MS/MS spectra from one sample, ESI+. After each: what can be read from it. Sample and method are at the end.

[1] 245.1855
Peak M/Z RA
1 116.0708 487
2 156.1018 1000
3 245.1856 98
Fragment formulas: 156.1018 C8H14NO2+, 116.0708 C5H10NO2+. Ion formula C12H25N2O3+; adduct and structure open. Observed at 7.1 min. Collision energy 30.

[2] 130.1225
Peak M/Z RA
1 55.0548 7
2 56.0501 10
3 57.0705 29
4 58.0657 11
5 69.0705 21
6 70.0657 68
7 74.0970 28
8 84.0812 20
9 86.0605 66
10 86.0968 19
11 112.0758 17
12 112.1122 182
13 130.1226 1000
Peaks explained: 112.1122 C7H14N+, 86.0605 C4H8NO+, 74.0970 C4H12N+, 70.0657 C4H8N+, 69.0705 C5H9+, 57.0705 C4H9+. Ion formula C7H16NO+; adduct and structure open. Likely class: Piperidines. Observed at 7.1 min. Collision energy 30.

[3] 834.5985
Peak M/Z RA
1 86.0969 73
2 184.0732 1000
Fragment formulas: 184.0732 C5H15NO4P+, 86.0969 C5H12N+. [M+H]+ of PC 40:6, C48H84NO8P. Observed at 7.1 min. Collision energy 30.

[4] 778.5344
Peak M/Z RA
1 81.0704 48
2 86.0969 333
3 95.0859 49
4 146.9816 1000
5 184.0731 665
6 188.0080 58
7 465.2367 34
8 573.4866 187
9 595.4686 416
Fragments: 146.9816 C2H5NaO4P+, 86.0969 C5H12N+. Likely formula C42H78NO8P ([M+Na]+, ion C42H78NNaO8P+). Observed at 7.1 min. Collision energy 30.

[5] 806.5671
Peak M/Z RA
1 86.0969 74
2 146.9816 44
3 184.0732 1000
Main product ions: 184.0732 C5H15NO4P+, 86.0969 C5H12N+. [M+H]+ of PC 38:6, C46H80NO8P. Observed at 7.1 min. Collision energy 30.

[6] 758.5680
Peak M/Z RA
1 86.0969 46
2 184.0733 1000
Fragment formulas: 184.0733 C5H15NO4P+, 86.0969 C5H12N+. [M+H]+ of PC 34:2, C42H80NO8P. Observed at 7.1 min. Collision energy 30.

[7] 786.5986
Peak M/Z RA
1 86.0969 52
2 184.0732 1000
Peaks explained: 184.0732 C5H15NO4P+, 86.0969 C5H12N+. Ion formula C44H85NO8P+; adduct and structure open. Likely class: Glycerophospholipids. Observed at 7.1 min. Collision energy 30.

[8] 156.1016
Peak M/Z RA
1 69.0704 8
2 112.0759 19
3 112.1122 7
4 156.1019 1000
Fragments: 112.1122 C7H14N+, 112.0759 C6H10NO+, 69.0704 C5H9+. Ion formula C8H14NO2+; adduct and structure open. Observed at 7.2 min. Collision energy 30.

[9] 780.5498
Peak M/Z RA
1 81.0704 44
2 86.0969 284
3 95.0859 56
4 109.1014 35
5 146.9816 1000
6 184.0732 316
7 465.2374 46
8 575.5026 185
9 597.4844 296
Fragments: 146.9816 C2H5NaO4P+, 95.0859 C7H11+, 86.0969 C5H12N+. Likely formula C42H80NO8P ([M+Na]+, ion C42H80NNaO8P+). Likely class: Glycerophospholipids. Observed at 7.2 min. Collision energy 30.

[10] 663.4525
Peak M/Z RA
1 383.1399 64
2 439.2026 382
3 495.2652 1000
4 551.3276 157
Assigned ions: 551.3276 C34H48O4P+, 495.2652 C30H40O4P+, 439.2026 C26H32O4P+. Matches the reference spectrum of Tris(2,4-di-tert-butylphenyl)phosphate. Formula C42H63O4P, ion [M+H]+, structure CC(C)(C)c1ccc(OP(=O)(Oc2ccc(C(C)(C)C)cc2C(C)(C)C)Oc2ccc(C(C)(C)C)cc2C(C)(C)C)c(C(C)(C)C)c1. (Organic acids and derivatives > Organic phosphoric acids and derivatives). Observed at 7.2 min. Collision energy 30.

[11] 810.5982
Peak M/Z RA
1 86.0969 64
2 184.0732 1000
Peaks explained: 184.0732 C5H15NO4P+, 86.0969 C5H12N+. Likely formula C46H84NO8P ([M+H]+, ion C46H85NO8P+). Likely class: Glycerophospholipids. Observed at 7.2 min. Collision energy 30.

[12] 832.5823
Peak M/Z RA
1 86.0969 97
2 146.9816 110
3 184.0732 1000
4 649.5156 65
Main product ions: 649.5156 C36H74O7P+, 184.0732 C5H15NO4P+, 86.0969 C5H12N+. Likely formula C48H82NO8P ([M+H]+, ion C48H83NO8P+). Likely class: Glycerophospholipids. Observed at 7.2 min. Collision energy 30.

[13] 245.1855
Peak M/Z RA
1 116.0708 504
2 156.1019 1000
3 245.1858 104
Assigned ions: 156.1019 C8H14NO2+, 116.0708 C5H10NO2+. Ion formula C12H25N2O3+; adduct and structure open. Observed at 7.2 min. Collision energy 30.

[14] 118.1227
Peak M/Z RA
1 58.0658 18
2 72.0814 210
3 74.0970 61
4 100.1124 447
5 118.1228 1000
Main product ions: 100.1124 C6H14N+, 74.0970 C4H12N+, 72.0814 C4H10N+, 58.0658 C3H8N+. N,N-Diethylethanolamine, CCN(CC)CCO or a close isomer (C6H15NO, [M+H]+). Likely class: Organonitrogen compounds. Observed at 7.2 min. Collision energy 30.
Ranked candidates for C6H15NO [M+H]+: N,N-Diethylethanolamine, CCN(CC)CCO (0.45); none of these (0.55)

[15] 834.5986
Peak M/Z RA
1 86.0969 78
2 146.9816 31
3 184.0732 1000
Main product ions: 184.0732 C5H15NO4P+, 86.0969 C5H12N+. [M+H]+ of PC 40:6, C48H84NO8P. Observed at 7.2 min. Collision energy 30.

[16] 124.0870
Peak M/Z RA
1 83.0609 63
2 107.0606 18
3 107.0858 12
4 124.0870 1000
Peaks explained: 107.0606 C6H7N2+, 83.0609 C4H7N2+. Ion formula C6H10N3+; adduct and structure open. Observed at 7.2 min. Collision energy 30.

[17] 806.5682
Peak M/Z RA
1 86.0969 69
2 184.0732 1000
Fragment formulas: 184.0732 C5H15NO4P+, 86.0969 C5H12N+. [M+H]+ of PC 38:6, C46H80NO8P. Observed at 7.2 min. Collision energy 30.

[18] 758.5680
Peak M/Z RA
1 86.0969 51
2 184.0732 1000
[M+H]+ of PC 34:2, C42H80NO8P. Observed at 7.2 min. Collision energy 30.

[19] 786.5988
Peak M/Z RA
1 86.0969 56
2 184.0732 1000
Fragment formulas: 184.0732 C5H15NO4P+, 86.0969 C5H12N+. PC 36:2, C44H84NO8P, [M+H]+; phosphatidylcholine by its class-specific fragments. Sum composition; the individual chains are not resolved. Observed at 7.2 min. Collision energy 30.

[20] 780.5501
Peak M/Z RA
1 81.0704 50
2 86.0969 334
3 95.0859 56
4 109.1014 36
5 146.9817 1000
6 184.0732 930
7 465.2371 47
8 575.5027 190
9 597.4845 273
Assigned ions: 146.9817 C2H5NaO4P+, 95.0859 C7H11+, 86.0969 C5H12N+. Ion formula C42H80NNaO8P+; adduct and structure open. Observed at 7.2 min. Collision energy 30.

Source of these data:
Organism: Mus musculus
MS platform: Thermo Q Exactive HF-X Orbitrap
Genotype: wild type
Method: HILIC positive mode
Extract: acetonitrile/methanol/water 4/4/2
Material: Liver
Treatment: fed (control)
Study: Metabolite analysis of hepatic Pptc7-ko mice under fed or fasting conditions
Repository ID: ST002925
